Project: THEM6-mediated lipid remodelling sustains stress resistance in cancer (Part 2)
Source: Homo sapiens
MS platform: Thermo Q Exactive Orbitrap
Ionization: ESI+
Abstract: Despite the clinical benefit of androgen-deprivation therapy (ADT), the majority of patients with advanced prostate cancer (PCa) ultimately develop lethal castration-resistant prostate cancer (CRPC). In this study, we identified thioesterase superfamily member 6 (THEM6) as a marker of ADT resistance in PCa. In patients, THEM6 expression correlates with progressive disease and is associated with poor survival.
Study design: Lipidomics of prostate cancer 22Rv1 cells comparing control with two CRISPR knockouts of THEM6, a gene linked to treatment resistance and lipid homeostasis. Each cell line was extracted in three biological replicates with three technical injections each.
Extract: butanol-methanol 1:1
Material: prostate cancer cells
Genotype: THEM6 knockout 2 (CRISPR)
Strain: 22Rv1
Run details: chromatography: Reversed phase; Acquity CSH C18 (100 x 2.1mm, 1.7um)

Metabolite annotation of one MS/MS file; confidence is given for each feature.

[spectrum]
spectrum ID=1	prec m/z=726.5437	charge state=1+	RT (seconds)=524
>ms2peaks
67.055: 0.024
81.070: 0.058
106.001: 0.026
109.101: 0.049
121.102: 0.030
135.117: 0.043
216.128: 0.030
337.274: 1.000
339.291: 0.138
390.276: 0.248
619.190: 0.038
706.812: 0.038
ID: Likely formula C41H76NO7P ([M+H]+, ion C41H77NO7P+). Confidence 0.95.
Peak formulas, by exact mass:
  m/z 81.070 C6H9+
  m/z 109.101 C8H13+
  m/z 135.117 C10H15+
  m/z 337.274 C21H37O3+
  m/z 339.291 C21H39O3+
  m/z 390.276 C20H41NO4P+

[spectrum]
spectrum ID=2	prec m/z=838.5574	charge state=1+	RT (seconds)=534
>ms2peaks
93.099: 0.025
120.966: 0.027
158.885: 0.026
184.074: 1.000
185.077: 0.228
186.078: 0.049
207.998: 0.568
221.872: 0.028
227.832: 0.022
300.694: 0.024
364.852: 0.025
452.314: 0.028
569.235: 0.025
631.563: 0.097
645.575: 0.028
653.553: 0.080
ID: The ion is C44H82NNaO10P+. This ion alone may not settle the call. Confidence 0.92.
Peak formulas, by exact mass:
  m/z 207.998 C3H8NNaO6P+
  m/z 631.563 C39H76NaO4+
  m/z 653.553 C43H73O4+

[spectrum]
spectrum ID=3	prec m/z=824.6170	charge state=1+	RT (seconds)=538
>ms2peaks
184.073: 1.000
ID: The ion is C47H87NO8P+. Class: Glycerophospholipids. Confidence 0.95.
Peak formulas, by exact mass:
  m/z 184.073 C5H15NO4P+

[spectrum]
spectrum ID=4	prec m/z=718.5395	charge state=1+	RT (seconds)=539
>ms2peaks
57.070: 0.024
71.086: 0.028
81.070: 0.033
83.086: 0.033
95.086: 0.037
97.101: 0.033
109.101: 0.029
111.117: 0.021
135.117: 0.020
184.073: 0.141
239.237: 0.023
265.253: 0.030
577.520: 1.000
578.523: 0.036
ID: The ion is C39H77NO8P+. Class: Glycerophospholipids. Confidence 1.00.
Peak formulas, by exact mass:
  m/z 184.073 C5H15NO4P+
  m/z 577.520 C37H69O4+

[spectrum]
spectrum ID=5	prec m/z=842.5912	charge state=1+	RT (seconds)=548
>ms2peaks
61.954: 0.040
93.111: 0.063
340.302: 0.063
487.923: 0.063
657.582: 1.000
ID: Fragments are those of a phosphatidylserine. Mass fits PS 40:3, C46H84NO10P, as [M+H]+.
Peak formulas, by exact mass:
  m/z 340.302 C24H38N+
  m/z 657.582 C43H77O4+

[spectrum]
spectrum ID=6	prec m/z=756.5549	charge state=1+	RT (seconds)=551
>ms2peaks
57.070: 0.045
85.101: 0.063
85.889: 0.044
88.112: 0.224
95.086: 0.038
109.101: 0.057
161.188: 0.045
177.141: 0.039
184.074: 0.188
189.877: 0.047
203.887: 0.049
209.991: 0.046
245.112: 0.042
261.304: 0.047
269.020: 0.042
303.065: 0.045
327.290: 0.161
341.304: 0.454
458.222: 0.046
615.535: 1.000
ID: The ion is C42H79NO8P+. Confidence 1.00.
Peak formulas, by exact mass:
  m/z 57.070 C4H9+
  m/z 85.101 C6H13+
  m/z 88.112 C5H14N+
  m/z 109.101 C8H13+
  m/z 184.074 C5H15NO4P+
  m/z 327.290 C20H39O3+
  m/z 341.304 C21H41O3+
  m/z 615.535 C40H71O4+

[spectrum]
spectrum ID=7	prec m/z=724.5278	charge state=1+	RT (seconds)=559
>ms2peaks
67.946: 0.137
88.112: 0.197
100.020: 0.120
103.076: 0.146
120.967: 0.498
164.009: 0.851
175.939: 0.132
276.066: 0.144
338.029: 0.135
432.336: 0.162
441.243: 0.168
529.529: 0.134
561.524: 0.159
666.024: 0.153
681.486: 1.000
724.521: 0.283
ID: Lipid PE O-34:2 (C39H76NO7P, [M+Na]+); chains and positions are not fixed. This ion alone may not settle the call. Confidence 0.93.
Peak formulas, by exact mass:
  m/z 88.112 C5H14N+
  m/z 103.076 C5H11O2+
  m/z 164.009 C2H8NNaO4P+
  m/z 681.486 C37H71NaO7P+ loss of C2H5N
  m/z 724.521 C39H76NNaO7P+ (precursor)

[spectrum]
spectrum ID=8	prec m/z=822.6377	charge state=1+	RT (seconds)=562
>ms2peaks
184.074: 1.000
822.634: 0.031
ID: Likely formula C48H88NO7P ([M+H]+, ion C48H89NO7P+). Confidence 0.94.
Peak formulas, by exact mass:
  m/z 184.074 C5H15NO4P+
  m/z 822.634 C48H89NO7P+ (precursor)

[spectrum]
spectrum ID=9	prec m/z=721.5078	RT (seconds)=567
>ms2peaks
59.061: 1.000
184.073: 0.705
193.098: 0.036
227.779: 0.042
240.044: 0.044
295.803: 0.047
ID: No confident match or formula.

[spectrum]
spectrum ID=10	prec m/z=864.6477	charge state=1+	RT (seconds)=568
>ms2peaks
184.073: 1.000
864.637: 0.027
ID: Likely formula C50H90NO8P ([M+H]+, ion C50H91NO8P+). Confidence 0.93.
Peak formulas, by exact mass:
  m/z 184.073 C5H15NO4P+

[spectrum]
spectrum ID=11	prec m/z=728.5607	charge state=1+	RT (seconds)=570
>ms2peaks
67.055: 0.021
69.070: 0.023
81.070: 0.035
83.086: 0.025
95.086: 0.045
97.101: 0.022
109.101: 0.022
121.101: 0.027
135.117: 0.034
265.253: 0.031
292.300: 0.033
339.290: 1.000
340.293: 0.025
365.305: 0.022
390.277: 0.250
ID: The ion is C41H79NO7P+. Class: Glycerophospholipids. Confidence 1.00.
Peak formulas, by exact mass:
  m/z 95.086 C7H11+
  m/z 339.290 C21H39O3+
  m/z 390.277 C20H41NO4P+

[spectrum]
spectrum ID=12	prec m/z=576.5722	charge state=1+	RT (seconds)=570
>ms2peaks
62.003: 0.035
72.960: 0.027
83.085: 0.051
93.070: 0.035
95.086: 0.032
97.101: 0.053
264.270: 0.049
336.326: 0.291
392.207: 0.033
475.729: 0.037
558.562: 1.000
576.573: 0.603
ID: The ion is C38H74NO2+. Confidence 0.99.
Peak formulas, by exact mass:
  m/z 83.085 C6H11+
  m/z 97.101 C7H13+
  m/z 264.270 C18H34N+
  m/z 336.326 C22H42NO+
  m/z 558.562 C38H72NO+ loss of H2O
  m/z 576.573 C38H74NO2+ (precursor)
